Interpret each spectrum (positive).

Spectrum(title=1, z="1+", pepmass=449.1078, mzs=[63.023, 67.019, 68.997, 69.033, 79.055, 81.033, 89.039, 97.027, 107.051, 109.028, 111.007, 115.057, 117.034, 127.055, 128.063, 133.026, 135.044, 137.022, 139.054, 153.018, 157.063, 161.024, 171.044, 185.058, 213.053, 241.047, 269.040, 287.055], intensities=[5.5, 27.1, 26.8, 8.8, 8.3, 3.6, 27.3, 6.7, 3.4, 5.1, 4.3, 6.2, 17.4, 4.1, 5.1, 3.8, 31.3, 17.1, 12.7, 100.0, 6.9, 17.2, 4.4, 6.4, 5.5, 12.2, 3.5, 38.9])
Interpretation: Ion formula C21H21O11+; adduct and structure open. (p = 1.00).
Annotated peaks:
- m/z 63.023 C5H3+
- m/z 68.997 C3HO2+
- m/z 69.033 C4H5O+
- m/z 79.055 C6H7+
- m/z 89.039 C7H5+
- m/z 109.028 C6H5O2+
- m/z 117.034 C8H5O+
- m/z 135.044 C8H7O2+
- m/z 139.054 C11H7+
- m/z 153.018 C7H5O4+
- m/z 161.024 C9H5O3+
- m/z 171.044 C11H7O2+
- m/z 287.055 C15H11O6+

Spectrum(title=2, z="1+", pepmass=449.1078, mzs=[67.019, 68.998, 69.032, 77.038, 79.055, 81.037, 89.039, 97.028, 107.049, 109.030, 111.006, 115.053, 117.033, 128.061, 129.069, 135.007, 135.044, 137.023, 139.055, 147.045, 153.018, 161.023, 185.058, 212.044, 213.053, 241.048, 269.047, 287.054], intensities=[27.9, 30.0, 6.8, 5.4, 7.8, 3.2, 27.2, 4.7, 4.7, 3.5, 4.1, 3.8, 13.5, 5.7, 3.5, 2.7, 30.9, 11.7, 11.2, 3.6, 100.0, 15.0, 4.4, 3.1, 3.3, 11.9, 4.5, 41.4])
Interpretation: Ion formula C21H21O11+; adduct and structure open. (p = 1.00).
Annotated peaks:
- m/z 77.038 C6H5+
- m/z 79.055 C6H7+
- m/z 89.039 C7H5+
- m/z 97.028 C5H5O2+
- m/z 107.049 C7H7O+
- m/z 117.033 C8H5O+
- m/z 135.044 C8H7O2+
- m/z 137.023 C7H5O3+
- m/z 139.055 C11H7+
- m/z 153.018 C7H5O4+
- m/z 161.023 C9H5O3+
- m/z 287.054 C15H11O6+

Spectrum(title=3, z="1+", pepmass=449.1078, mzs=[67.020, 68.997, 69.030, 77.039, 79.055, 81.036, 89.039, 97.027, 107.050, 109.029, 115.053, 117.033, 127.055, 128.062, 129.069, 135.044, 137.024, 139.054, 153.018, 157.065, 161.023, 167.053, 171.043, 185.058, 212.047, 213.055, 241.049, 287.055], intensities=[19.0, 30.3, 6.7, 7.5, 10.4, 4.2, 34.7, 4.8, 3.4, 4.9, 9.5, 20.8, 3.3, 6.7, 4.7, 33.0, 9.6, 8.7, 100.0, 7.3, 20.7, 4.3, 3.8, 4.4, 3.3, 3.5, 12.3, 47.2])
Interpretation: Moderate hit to Luteolin-7-glucoside, O=c1cc(-c2ccc(O)c(O)c2)oc2cc(OC3OC(CO)C(O)C(O)C3O)cc(O)c12; C21H20O11 as [M+H]+. The formula is firmer than the structure.
Annotated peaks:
- m/z 68.997 C3HO2+
- m/z 77.039 C6H5+
- m/z 89.039 C7H5+
- m/z 107.050 C7H7O+
- m/z 117.033 C8H5O+
- m/z 129.069 C10H9+
- m/z 135.044 C8H7O2+
- m/z 137.024 C7H5O3+
- m/z 139.054 C11H7+
- m/z 153.018 C7H5O4+
- m/z 157.065 C11H9O+
- m/z 161.023 C9H5O3+
- m/z 213.055 C13H9O3+
- m/z 241.049 C14H9O4+
- m/z 287.055 C15H11O6+

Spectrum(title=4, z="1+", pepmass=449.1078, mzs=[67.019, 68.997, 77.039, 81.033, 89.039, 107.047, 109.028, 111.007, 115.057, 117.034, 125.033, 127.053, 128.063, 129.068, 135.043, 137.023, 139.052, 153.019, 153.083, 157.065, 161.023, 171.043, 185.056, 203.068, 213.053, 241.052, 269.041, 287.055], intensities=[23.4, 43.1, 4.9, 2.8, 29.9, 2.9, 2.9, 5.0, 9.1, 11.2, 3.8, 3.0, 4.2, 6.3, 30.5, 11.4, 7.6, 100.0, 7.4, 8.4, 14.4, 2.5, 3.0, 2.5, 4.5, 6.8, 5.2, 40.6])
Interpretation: Ion formula C21H21O11+; adduct and structure open. (p = 1.00).
Annotated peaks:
- m/z 68.997 C3HO2+
- m/z 77.039 C6H5+
- m/z 89.039 C7H5+
- m/z 111.007 C5H3O3+
- m/z 117.034 C8H5O+
- m/z 135.043 C8H7O2+
- m/z 137.023 C7H5O3+
- m/z 153.019 C7H5O4+
- m/z 157.065 C11H9O+
- m/z 161.023 C9H5O3+
- m/z 287.055 C15H11O6+

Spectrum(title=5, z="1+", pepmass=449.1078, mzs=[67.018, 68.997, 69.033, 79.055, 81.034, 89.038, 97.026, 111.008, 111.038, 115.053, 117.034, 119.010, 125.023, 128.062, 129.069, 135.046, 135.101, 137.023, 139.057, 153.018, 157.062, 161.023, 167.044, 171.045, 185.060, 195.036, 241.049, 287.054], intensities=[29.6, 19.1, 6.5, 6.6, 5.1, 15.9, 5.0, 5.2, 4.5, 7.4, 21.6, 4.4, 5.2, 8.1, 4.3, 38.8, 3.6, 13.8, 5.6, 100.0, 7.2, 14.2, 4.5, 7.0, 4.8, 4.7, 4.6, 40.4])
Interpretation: Ion formula C21H21O11+; adduct and structure open. (p = 1.00).
Annotated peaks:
- m/z 67.018 C4H3O+
- m/z 68.997 C3HO2+
- m/z 69.033 C4H5O+
- m/z 81.034 C5H5O+
- m/z 89.038 C7H5+
- m/z 111.008 C5H3O3+
- m/z 117.034 C8H5O+
- m/z 125.023 C6H5O3+
- m/z 129.069 C10H9+
- m/z 137.023 C7H5O3+
- m/z 153.018 C7H5O4+
- m/z 161.023 C9H5O3+
- m/z 171.045 C11H7O2+
- m/z 185.060 C12H9O2+
- m/z 241.049 C14H9O4+

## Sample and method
Source: Ginkgo biloba
Acquired on: 6520B Q-TOF LC/MS
Preparation in this study: Purified compounds analysed by LC-ESI MS/MS on an Agilent 6520B Q-TOF in positive ionization mode, isolated precursor acquisition.
Run type: standard
Dataset: MS/MS spectra of 48 purified compounds from Ginkgo Biloba
Repository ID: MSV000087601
